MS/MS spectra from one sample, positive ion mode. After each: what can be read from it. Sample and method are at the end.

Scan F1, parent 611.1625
mz: 85.0285, int: 114 C4H5O2+; mz: 166.0498, int: 66; mz: 299.0542, int: 173 C16H11O6+; mz: 300.0588, int: 42; mz: 303.0490, int: 140 C15H11O7+; mz: 311.0542, int: 49 C17H11O6+; mz: 315.0504, int: 38; mz: 327.0512, int: 33; mz: 329.0111, int: 34; mz: 329.0291, int: 49 C16H9O8+; mz: 329.0652, int: 999 C17H13O7+; mz: 330.0687, int: 245; mz: 339.0554, int: 40; mz: 373.0557, int: 44 C18H13O9+; mz: 395.0835, int: 33; mz: 411.0706, int: 73; mz: 413.0854, int: 46 C21H17O9+; mz: 429.0817, int: 165 C21H17O10+; mz: 430.0936, int: 34; mz: 447.0912, int: 73 C21H19O11+; mz: 465.1027, int: 94 C21H21O12+; mz: 466.1054, int: 39
ID: The ion is C27H31O16+. Likely class: Flavonoids. Estimated probability 1.00. tR 2.7 min.

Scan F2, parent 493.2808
mz: 84.0809, int: 46 C5H10N+; mz: 98.0965, int: 126 C6H12N+; mz: 100.0757, int: 76 C5H10NO+; mz: 112.1121, int: 77 C7H14N+; mz: 119.0492, int: 127 C8H7O+; mz: 120.0574, int: 88 C8H8O+•; mz: 129.1386, int: 54 C7H17N2+; mz: 155.1179, int: 275 C8H15N2O+; mz: 212.1758, int: 52 C11H22N3O+; mz: 214.1914, int: 68 C11H24N3O+; mz: 229.2023, int: 146 C11H25N4O+; mz: 251.0701, int: 180 C16H11O3+; mz: 253.0860, int: 33 C16H13O3+; mz: 265.0857, int: 444 C17H13O3+; mz: 266.0891, int: 96; mz: 322.1437, int: 64 C20H20NO3+; mz: 419.1967, int: 37 C25H27N2O4+; mz: 450.2388, int: 62 C26H32N3O4+; mz: 464.2542, int: 95 C27H34N3O4+; mz: 465.2575, int: 37; mz: 476.2545, int: 50 C28H34N3O4+; mz: 493.2809, int: 999 C28H37N4O4+ (precursor)
ID: The ion is C28H37N4O4+. Likely class: 2-arylbenzofuran flavonoids. May be an in-source fragment. Estimated probability 0.98. tR 2.1 min.

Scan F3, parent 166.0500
mz: 84.9599, int: 7; mz: 95.0492, int: 106 C6H7O+; mz: 96.0524, int: 8; mz: 110.0601, int: 59 C6H8NO+; mz: 122.0600, int: 101 C7H8NO+; mz: 123.0441, int: 122 C7H7O2+; mz: 124.0473, int: 11; mz: 138.0550, int: 28 C7H8NO2+; mz: 141.0546, int: 20; mz: 151.0265, int: 28 C7H5NO3+•; mz: 166.0499, int: 999 C8H8NO3+ (precursor)
ID: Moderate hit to Coixol, COc1ccc2[nH]c(=O)oc2c1; C8H7NO3 as [M+H]+. The formula is firmer than the structure. Belongs to Organoheterocyclic compounds > Benzoxazoles. tR 2.1 min.

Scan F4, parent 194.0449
mz: 95.0492, int: 77 C6H7O+; mz: 110.0601, int: 102 C6H8NO+; mz: 122.0600, int: 46 C7H8NO+; mz: 123.0440, int: 48 C7H7O2+; mz: 135.0440, int: 57 C8H7O2+; mz: 138.0550, int: 36; mz: 145.0285, int: 82; mz: 150.0550, int: 47 C8H8NO2+; mz: 151.0265, int: 33; mz: 166.0499, int: 999 C8H8NO3+; mz: 167.0534, int: 104; mz: 177.0547, int: 132; mz: 178.0495, int: 64; mz: 194.0448, int: 114 C9H8NO4+ (precursor)
ID: The ion is C9H8NO4+. May be an in-source fragment. Estimated probability 1.00. tR 2.4 min.

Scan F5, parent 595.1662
mz: 85.0285, int: 173 C4H5O2+; mz: 129.0546, int: 41 C6H9O3+; mz: 166.0501, int: 28; mz: 287.0545, int: 999 C15H11O6+; mz: 288.0579, int: 175; mz: 299.0542, int: 136 C16H11O6+; mz: 300.0579, int: 31; mz: 311.0541, int: 29; mz: 323.0545, int: 31; mz: 329.0652, int: 533 C17H13O7+; mz: 330.0687, int: 110; mz: 339.0864, int: 26; mz: 341.0649, int: 24; mz: 367.0810, int: 45 C20H15O7+; mz: 369.0604, int: 127 C19H13O8+; mz: 370.0643, int: 29; mz: 395.0760, int: 80; mz: 413.0867, int: 203 C21H17O9+; mz: 414.0899, int: 54; mz: 431.0973, int: 116 C21H19O10+; mz: 432.1003, int: 35; mz: 449.1078, int: 85 C21H21O11+
ID: The ion is C27H31O15+. Likely class: Flavonoids. Estimated probability 1.00. tR 2.7 min.

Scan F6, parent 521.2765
mz: 84.0809, int: 838 C5H10N+; mz: 98.0965, int: 364 C6H12N+; mz: 110.0965, int: 163 C7H12N+; mz: 155.1179, int: 90 C8H15N2O+; mz: 166.0500, int: 130 C8H8NO3+; mz: 265.0497, int: 174 C16H9O4+; mz: 281.0805, int: 104 C17H13O4+; mz: 295.0960, int: 123 C18H15O4+; mz: 307.0596, int: 381 C18H11O5+; mz: 364.1181, int: 508 C21H18NO5+; mz: 365.1206, int: 128; mz: 395.1594, int: 89 C22H23N2O5+; mz: 421.1761, int: 106 C24H25N2O5+; mz: 433.1761, int: 350 C25H25N2O5+; mz: 434.1790, int: 119; mz: 435.1907, int: 249 C25H27N2O5+; mz: 446.2083, int: 94 C26H28N3O4+; mz: 464.2181, int: 999 C26H30N3O5+; mz: 465.2212, int: 400; mz: 478.2337, int: 941 C27H32N3O5+; mz: 479.2371, int: 386; mz: 521.2756, int: 779 C29H37N4O5+ (precursor)
ID: C29H37N4O5+; most likely C29H36N4O5 as [M+H]+. No structure assigned. Estimated probability 0.93. tR 2.2 min.

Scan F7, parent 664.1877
mz: 85.0284, int: 233 C4H5O2+; mz: 128.0718, int: 110; mz: 156.0674, int: 140; mz: 158.0835, int: 148; mz: 174.0779, int: 57; mz: 287.0545, int: 316 C15H11O6+; mz: 299.0541, int: 999 C16H11O6+; mz: 300.0571, int: 214; mz: 313.0374, int: 88; mz: 313.0749, int: 113 C20H11NO3+•; mz: 327.0495, int: 782 C17H11O7+; mz: 328.0580, int: 177 C17H12O7+•; mz: 329.0651, int: 346 C17H13O7+; mz: 330.0737, int: 62; mz: 339.0561, int: 163 C11H15O12+; mz: 341.0718, int: 134 C11H17O12+; mz: 345.0608, int: 190 C17H13O8+; mz: 359.0787, int: 55; mz: 464.1053, int: 116 C17H22NO14+; mz: 482.1074, int: 728 C24H20NO10+; mz: 483.1120, int: 298; mz: 518.1399, int: 162 C25H26O12+•
ID: C30H34NO16+; most likely C30H33NO16 as [M+H]+. No structure assigned. Estimated probability 0.93. tR 2.6 min.

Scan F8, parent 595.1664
mz: 295.0595, int: 961 C17H11O5+; mz: 303.0493, int: 561; mz: 307.0595, int: 890 C18H11O5+; mz: 313.0698, int: 497 C17H13O6+; mz: 325.0703, int: 957 C18H13O6+; mz: 337.0703, int: 799 C19H13O6+; mz: 349.0706, int: 577; mz: 353.0652, int: 305; mz: 367.0812, int: 505 C20H15O7+; mz: 379.0812, int: 693; mz: 391.0890, int: 765; mz: 397.0919, int: 678; mz: 403.0807, int: 345; mz: 409.0912, int: 999; mz: 421.0914, int: 574; mz: 427.1029, int: 346 C22H19O9+; mz: 439.1025, int: 905; mz: 457.1127, int: 469 C23H21O10+; mz: 481.1128, int: 535 C25H21O10+; mz: 523.1235, int: 398 C27H23O11+; mz: 541.1340, int: 578 C27H25O12+; mz: 559.1449, int: 499 C27H27O13+
ID: Level 3: C27H30O15 | [M+H]+ | Vicenin 2 or isomer | O=c1cc(-c2ccc(O)cc2)oc2c(C3OC(CO)C(O)C(O)C3O)c(O)c(C3OC(CO)C(O)C(O)C3O)c(O)c12 The spectrum does not separate it from 5,7-dihydroxy-3-(4-hydroxyphenyl)-6,8-bis[3,4,5-trihydroxy-6-(hydroxymethyl)oxan-2-yl]chromen-4-one (O=c1c(-c2ccc(O)cc2)coc2c(C3OC(CO)C(O)C(O)C3O)c(O)c(C3OC(CO)C(O)C(O)C3O)c(O)c12). Compound class: Phenylpropanoids and polyketides > Flavonoids. tR 2.4 min.

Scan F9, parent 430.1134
mz: 86.0602, int: 268 C4H8NO+; mz: 287.0546, int: 157 C15H11O6+; mz: 299.0544, int: 296 C16H11O6+; mz: 300.0583, int: 66; mz: 311.0544, int: 56 C17H11O6+; mz: 314.0653, int: 999 C16H12NO6+; mz: 315.0695, int: 207; mz: 323.0544, int: 124 C18H11O6+; mz: 325.0341, int: 150 C17H9O7+; mz: 327.0497, int: 218 C17H11O7+; mz: 328.0528, int: 48; mz: 329.0653, int: 385 C17H13O7+; mz: 330.0686, int: 87; mz: 339.0501, int: 161 C18H11O7+; mz: 340.0822, int: 76 C18H14NO6+; mz: 350.0664, int: 35; mz: 357.0606, int: 232 C18H13O8+; mz: 358.0643, int: 47; mz: 368.0766, int: 599 C19H14NO7+; mz: 369.0805, int: 155; mz: 394.0921, int: 73 C21H16NO7+; mz: 430.1131, int: 206 C21H20NO9+ (precursor)
ID: C21H20NO9+; most likely C21H19NO9 as [M+H]+. No structure assigned. Estimated probability 0.98. tR 2.3 min.

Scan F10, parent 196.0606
mz: 95.0492, int: 11 C6H7O+; mz: 107.0855, int: 14; mz: 110.0363, int: 24 C6H6O2+•; mz: 113.9636, int: 15; mz: 122.0600, int: 28 C7H8NO+; mz: 123.0441, int: 25 C7H7O2+; mz: 133.1011, int: 12; mz: 135.1168, int: 19; mz: 136.0393, int: 12 C7H6NO2+; mz: 137.0472, int: 237 C7H7NO2+•; mz: 138.0505, int: 19; mz: 139.0629, int: 14; mz: 140.0706, int: 94 C7H10NO2+; mz: 150.0550, int: 163 C8H8NO2+; mz: 151.0586, int: 14; mz: 152.0709, int: 11 C8H10NO2+; mz: 161.0959, int: 11; mz: 178.0499, int: 203 C9H8NO3+; mz: 179.0536, int: 25; mz: 179.1067, int: 41; mz: 181.0369, int: 83 C8H7NO4+•; mz: 196.0605, int: 999 C9H10NO4+ (precursor)
ID: C9H10NO4+; most likely C9H9NO4 as [M+H]+. No structure assigned. Estimated probability 0.98. tR 2.5 min.
Possible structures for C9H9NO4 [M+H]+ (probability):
5,6-dimethoxy-1H-2,1-benzoxazol-3-one, COc1cc2[nH]oc(=O)c2cc1OC (0.08)
5,6-dimethoxy-3H-1,3-benzoxazol-2-one, COc1cc2[nH]c(=O)oc2cc1OC (0.06)
2-Hydroxy-6,7-dimethoxybenzoxazole, COc1ccc2[nH]c(=O)oc2c1OC (0.06)
something else (0.80)

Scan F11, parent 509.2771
mz: 84.0809, int: 109 C5H10N+; mz: 110.0976, int: 32; mz: 112.1122, int: 459 C7H14N+; mz: 113.1166, int: 36; mz: 129.1387, int: 564 C7H17N2+; mz: 130.1438, int: 43; mz: 155.1182, int: 80 C8H15N2O+; mz: 224.0593, int: 44; mz: 265.0530, int: 33; mz: 281.0859, int: 34; mz: 287.0597, int: 49; mz: 307.0596, int: 92 C18H11O5+; mz: 329.1193, int: 31; mz: 347.1244, int: 81; mz: 363.1412, int: 30; mz: 364.1179, int: 366 C21H18NO5+; mz: 365.1213, int: 107; mz: 366.1381, int: 45; mz: 435.1914, int: 196 C25H27N2O5+; mz: 436.1948, int: 71; mz: 492.2487, int: 75 C28H34N3O5+; mz: 509.2765, int: 999 C28H37N4O5+ (precursor)
ID: C28H37N4O5+; most likely C28H36N4O5 as [M+H]+. No structure assigned. Estimated probability 0.95. tR 2.3 min.

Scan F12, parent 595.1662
mz: 85.0285, int: 309 C4H5O2+; mz: 299.0544, int: 942 C16H11O6+; mz: 300.0579, int: 194; mz: 314.0655, int: 86; mz: 325.0697, int: 127 C18H13O6+; mz: 329.0653, int: 999 C17H13O7+; mz: 330.0688, int: 216; mz: 339.0862, int: 117 C19H15O6+; mz: 353.0657, int: 638 C19H13O7+; mz: 354.0694, int: 159; mz: 365.0657, int: 126; mz: 377.0656, int: 140; mz: 383.0765, int: 351 C20H15O8+; mz: 384.0796, int: 85; mz: 395.0760, int: 265; mz: 396.0796, int: 83; mz: 413.0869, int: 262 C21H17O9+; mz: 414.0898, int: 81; mz: 431.0970, int: 352 C21H19O10+; mz: 432.1005, int: 87; mz: 449.1080, int: 414 C21H21O11+; mz: 450.1112, int: 112
ID: The ion is C27H31O15+. Likely class: Flavonoids. Estimated probability 1.00. tR 2.3 min.

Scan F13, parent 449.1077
mz: 85.0286, int: 66 C4H5O2+; mz: 137.0234, int: 999 C7H5O3+; mz: 138.0267, int: 92; mz: 139.0408, int: 61; mz: 153.0204, int: 110; mz: 166.0523, int: 120; mz: 177.0184, int: 83 C9H5O4+; mz: 179.0340, int: 180 C9H7O4+; mz: 191.0337, int: 61 C10H7O4+; mz: 219.0291, int: 144 C11H7O5+; mz: 235.0603, int: 72 C12H11O5+; mz: 253.0709, int: 72 C12H13O6+; mz: 261.0391, int: 128 C13H9O6+; mz: 279.0497, int: 370 C13H11O7+; mz: 280.0531, int: 65; mz: 287.0545, int: 779 C15H11O6+; mz: 288.0579, int: 145; mz: 289.0703, int: 86 C15H13O6+; mz: 299.0602, int: 81 C9H15O11+; mz: 303.0493, int: 78 C15H11O7+; mz: 329.0649, int: 70 C17H13O7+; mz: 413.0874, int: 75 C21H17O9+
ID: The ion is C21H21O11+. Estimated probability 1.00. tR 2.5 min.

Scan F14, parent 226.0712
mz: 95.0492, int: 116 C6H7O+; mz: 110.0601, int: 116 C6H8NO+; mz: 122.0601, int: 86 C7H8NO+; mz: 123.0441, int: 105 C7H7O2+; mz: 138.0550, int: 83 C7H8NO2+; mz: 151.0265, int: 43; mz: 166.0499, int: 999 C8H8NO3+; mz: 167.0534, int: 112
ID: The ion is C10H12NO5+. Estimated probability 1.00. tR 2.4 min.

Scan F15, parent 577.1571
mz: 85.0285, int: 275 C4H5O2+; mz: 287.0546, int: 269 C15H11O6+; mz: 295.0596, int: 650 C17H11O5+; mz: 299.0540, int: 387 C16H11O6+; mz: 307.0594, int: 468 C18H11O5+; mz: 314.0653, int: 597; mz: 325.0702, int: 999 C18H13O6+; mz: 329.0648, int: 331 C17H13O7+; mz: 337.0701, int: 632 C19H13O6+; mz: 349.0706, int: 494 C20H13O6+; mz: 353.0649, int: 354 C19H13O7+; mz: 379.0815, int: 570 C21H15O7+; mz: 391.0819, int: 375; mz: 393.0972, int: 304 C22H17O7+; mz: 397.0911, int: 370 C21H17O8+; mz: 409.0915, int: 499 C22H17O8+; mz: 421.0913, int: 571; mz: 439.1021, int: 838 C23H19O9+; mz: 440.1070, int: 321; mz: 457.1127, int: 307 C23H21O10+; mz: 523.1251, int: 285 C27H23O11+; mz: 541.1339, int: 352 C27H25O12+
ID: The ion is C27H29O14+. Estimated probability 1.00. tR 2.6 min.

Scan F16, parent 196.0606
mz: 95.0492, int: 49 C6H7O+; mz: 113.9637, int: 120; mz: 122.0601, int: 96 C7H8NO+; mz: 123.0440, int: 86 C7H7O2+; mz: 131.9743, int: 65; mz: 135.0314, int: 37; mz: 137.0473, int: 134 C7H7NO2+•; mz: 139.0629, int: 74; mz: 140.0707, int: 461 C7H10NO2+; mz: 150.0551, int: 748 C8H8NO2+; mz: 151.0585, int: 78; mz: 178.0499, int: 999 C9H8NO3+; mz: 179.0534, int: 129; mz: 179.1069, int: 22; mz: 181.0370, int: 46; mz: 196.0605, int: 579 C9H10NO4+ (precursor)
ID: The ion is C9H10NO4+. Estimated probability 1.00. tR 2.6 min.

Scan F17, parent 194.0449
mz: 95.0366, int: 56; mz: 95.0491, int: 238 C6H7O+; mz: 107.0366, int: 30; mz: 110.0601, int: 592 C6H8NO+; mz: 111.0634, int: 44; mz: 120.0445, int: 25; mz: 122.0600, int: 96 C7H8NO+; mz: 123.0440, int: 71 C7H7O2+; mz: 135.0439, int: 80 C8H7O2+; mz: 138.0550, int: 83 C7H8NO2+; mz: 140.0706, int: 28; mz: 149.0472, int: 176 C8H7NO2+•; mz: 150.0552, int: 136 C8H8NO2+; mz: 151.0265, int: 82; mz: 165.0422, int: 25; mz: 166.0499, int: 896 C8H8NO3+; mz: 167.0535, int: 97; mz: 178.0498, int: 190; mz: 194.0448, int: 999 C9H8NO4+ (precursor)
ID: The ion is C9H8NO4+. May be an in-source fragment. Estimated probability 1.00. tR 2.2 min.

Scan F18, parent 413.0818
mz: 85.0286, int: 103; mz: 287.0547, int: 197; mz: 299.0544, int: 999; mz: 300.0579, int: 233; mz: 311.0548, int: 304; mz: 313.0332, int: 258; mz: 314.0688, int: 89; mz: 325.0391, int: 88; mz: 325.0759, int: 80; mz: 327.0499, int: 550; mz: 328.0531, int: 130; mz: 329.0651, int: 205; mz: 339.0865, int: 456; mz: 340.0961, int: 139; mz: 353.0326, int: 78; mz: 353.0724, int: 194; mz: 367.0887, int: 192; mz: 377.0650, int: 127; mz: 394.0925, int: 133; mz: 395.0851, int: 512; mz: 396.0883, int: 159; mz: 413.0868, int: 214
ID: Unknown. tR 2.2 min.

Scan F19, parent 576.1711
mz: 85.0285, int: 84 C4H5O2+; mz: 86.0601, int: 230 C4H8NO+; mz: 129.0547, int: 21; mz: 299.0544, int: 207 C16H11O6+; mz: 300.0580, int: 39; mz: 311.0540, int: 35; mz: 314.0652, int: 999 C16H12NO6+; mz: 315.0702, int: 196; mz: 323.0541, int: 22; mz: 327.0496, int: 131 C17H11O7+; mz: 328.0528, int: 28; mz: 329.0652, int: 199 C17H13O7+; mz: 330.0685, int: 40; mz: 345.0604, int: 59 C17H13O8+; mz: 368.0766, int: 275 C19H14NO7+; mz: 369.0800, int: 67; mz: 394.0923, int: 42 C21H16NO7+; mz: 395.0749, int: 36; mz: 412.1030, int: 41 C21H18NO8+; mz: 413.0865, int: 44 C21H17O9+; mz: 430.1133, int: 221 C21H20NO9+; mz: 431.1167, int: 67
ID: The ion is C27H30NO13+. Another ion of the same compound would help confirm this. Estimated probability 0.94. tR 2.2 min.

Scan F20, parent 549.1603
mz: 295.0592, int: 255 C17H11O5+; mz: 307.0594, int: 389 C18H11O5+; mz: 325.0701, int: 265 C18H13O6+; mz: 337.0703, int: 659 C19H13O6+; mz: 349.0708, int: 347; mz: 375.0858, int: 285; mz: 379.0811, int: 677; mz: 387.0865, int: 380 C23H15O6+; mz: 391.0807, int: 266; mz: 405.0969, int: 655 C23H17O7+; mz: 409.0919, int: 273; mz: 423.1072, int: 446 C23H19O8+; mz: 427.1023, int: 286 C22H19O9+; mz: 433.0913, int: 311 C24H17O8+; mz: 451.1023, int: 330 C24H19O9+; mz: 459.1072, int: 373 C26H19O8+; mz: 469.1129, int: 382 C24H21O10+; mz: 477.1178, int: 404 C26H21O9+; mz: 495.1285, int: 999 C26H23O10+; mz: 496.1316, int: 351; mz: 513.1389, int: 679 C26H25O11+; mz: 514.1428, int: 233
ID: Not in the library, but it fragments like Isoviolanthin (CC1OC(c2c(O)c(C3OC(CO)C(O)C(O)C3O)c3oc(-c4ccc(O)cc4)cc(=O)c3c2O)C(O)C(O)C1O) offset by -30.0106 = -CH2O. That gives C26H28O13 ([M+H]+). Treat the relationship as a lead only. tR 2.6 min.

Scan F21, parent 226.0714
mz: 95.0491, int: 139; mz: 110.0600, int: 149 C6H8NO+; mz: 122.0600, int: 99 C7H8NO+; mz: 123.0440, int: 115; mz: 138.0549, int: 91 C7H8NO2+; mz: 141.0546, int: 22; mz: 151.0264, int: 57; mz: 166.0498, int: 999 C8H8NO3+; mz: 167.0533, int: 111; mz: 196.0602, int: 21
ID: Tentative: HDMBOA (C10H11NO5, [M+H]+), COc1ccc2c(c1)OC(O)C(=O)N2OC, or a close isomer. Belongs to Organoheterocyclic compounds > Benzoxazines. tR 2.3 min.

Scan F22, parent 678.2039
mz: 85.0285, int: 134 C4H5O2+; mz: 142.0863, int: 112 C7H12NO2+; mz: 170.0812, int: 161 C8H12NO3+; mz: 174.0761, int: 172 C7H12NO4+; mz: 188.0916, int: 74 C8H14NO4+; mz: 287.0544, int: 68 C15H11O6+; mz: 299.0543, int: 999 C16H11O6+; mz: 300.0577, int: 181; mz: 313.0700, int: 84 C17H13O6+; mz: 327.0496, int: 678 C17H11O7+; mz: 328.0530, int: 132; mz: 329.0651, int: 326 C17H13O7+; mz: 339.0503, int: 268 C18H11O7+; mz: 341.0658, int: 199 C18H13O7+; mz: 345.0605, int: 142 C17H13O8+; mz: 359.0764, int: 106 C18H15O8+; mz: 452.0880, int: 95; mz: 496.1237, int: 731 C25H22NO10+; mz: 497.1268, int: 236; mz: 514.1350, int: 128 C25H24NO11+; mz: 532.1449, int: 307 C25H26NO12+; mz: 533.1490, int: 107
ID: C31H36NO16+; most likely C31H35NO16 as [M+H]+. No structure assigned. Estimated probability 0.91. tR 2.7 min.

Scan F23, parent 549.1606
mz: 303.0492, int: 999 C15H11O7+; mz: 307.0594, int: 233 C18H11O5+; mz: 325.0703, int: 323 C18H13O6+; mz: 337.0700, int: 380 C19H13O6+; mz: 349.0706, int: 397; mz: 375.0860, int: 210; mz: 379.0812, int: 539; mz: 391.0811, int: 362; mz: 393.0964, int: 227; mz: 405.0965, int: 382 C23H17O7+; mz: 409.0915, int: 378; mz: 423.1073, int: 237 C23H19O8+; mz: 427.1022, int: 231 C22H19O9+; mz: 433.0915, int: 301 C24H17O8+; mz: 447.1076, int: 210 C25H19O8+; mz: 451.1026, int: 251 C24H19O9+; mz: 459.1070, int: 292 C26H19O8+; mz: 469.1127, int: 280 C24H21O10+; mz: 477.1179, int: 288 C26H21O9+; mz: 495.1282, int: 694 C26H23O10+; mz: 496.1310, int: 268; mz: 513.1391, int: 507 C26H25O11+
ID: C26H29O13+; most likely C26H28O13 as [M+H]+. No structure assigned. Likely class: Flavonoids. Estimated probability 1.00. tR 2.7 min.
Possible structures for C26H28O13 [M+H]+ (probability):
CC1OC(c2c(O)c(C3OCC(O)C(O)C3O)c3oc(-c4ccc(O)cc4)cc(=O)c3c2O)C(O)C(O)C1O (in silico) (0.06)
CC1OC(c2c(O)c(C3OCC(O)C(O)C3O)c(O)c3c(=O)cc(-c4ccc(O)cc4)oc23)C(O)C(O)C1O (in silico) (0.04)
something else (0.90)

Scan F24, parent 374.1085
mz: 81.0337, int: 104 C5H5O+; mz: 85.0285, int: 587 C4H5O2+; mz: 87.0078, int: 115 C3H3O3+; mz: 95.0491, int: 61 C6H7O+; mz: 97.0285, int: 413 C5H5O2+; mz: 99.0441, int: 137 C5H7O2+; mz: 105.0183, int: 285 C3H5O4+; mz: 108.0444, int: 58 C6H6NO+; mz: 109.0284, int: 235 C6H5O2+; mz: 110.0601, int: 108 C6H8NO+; mz: 122.0600, int: 48 C7H8NO+; mz: 123.0440, int: 68 C7H7O2+; mz: 127.0390, int: 711 C6H7O3+; mz: 138.0550, int: 66 C7H8NO2+; mz: 145.0496, int: 404 C6H9O4+; mz: 159.0289, int: 260 C6H7O5+; mz: 166.0499, int: 999 C8H8NO3+; mz: 167.0534, int: 109; mz: 194.0448, int: 956 C9H8NO4+; mz: 195.0483, int: 112; mz: 212.0553, int: 88 C9H10NO5+; mz: 231.0500, int: 126 C9H11O7+
ID: The ion is C15H20NO10+. Likely class: Organooxygen compounds. Estimated probability 1.00. tR 2.1 min.

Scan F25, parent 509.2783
mz: 84.0809, int: 115 C5H10N+; mz: 112.1121, int: 488 C7H14N+; mz: 113.1155, int: 40; mz: 129.1386, int: 599 C7H17N2+; mz: 130.1424, int: 47; mz: 155.1180, int: 59 C8H15N2O+; mz: 156.0656, int: 29 C7H10NO3+; mz: 166.0500, int: 37 C8H8NO3+; mz: 198.0762, int: 33 C9H12NO4+; mz: 216.0271, int: 40; mz: 265.0487, int: 33; mz: 281.0806, int: 41 C17H13O4+; mz: 287.0543, int: 92 C13H9N3O5+•; mz: 307.0594, int: 97 C18H11O5+; mz: 364.1179, int: 374 C21H18NO5+; mz: 365.1212, int: 96; mz: 366.1328, int: 37 C21H20NO5+; mz: 435.1913, int: 212 C25H27N2O5+; mz: 436.1950, int: 67; mz: 492.2490, int: 73 C28H34N3O5+; mz: 493.2507, int: 29; mz: 509.2759, int: 999 C28H37N4O5+ (precursor)
ID: C28H37N4O5+; most likely C28H36N4O5 as [M+H]+. No structure assigned. Estimated probability 0.96. tR 2.1 min.

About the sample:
Species: Zea mays
Mass spectrometer: Q-Exactive
Preparation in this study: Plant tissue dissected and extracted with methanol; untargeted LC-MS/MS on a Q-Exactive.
Treatment: untreated control
Extract: methanol
Material: corn plant tissue
Title: Corn-Bacillus Interaction V
Keywords: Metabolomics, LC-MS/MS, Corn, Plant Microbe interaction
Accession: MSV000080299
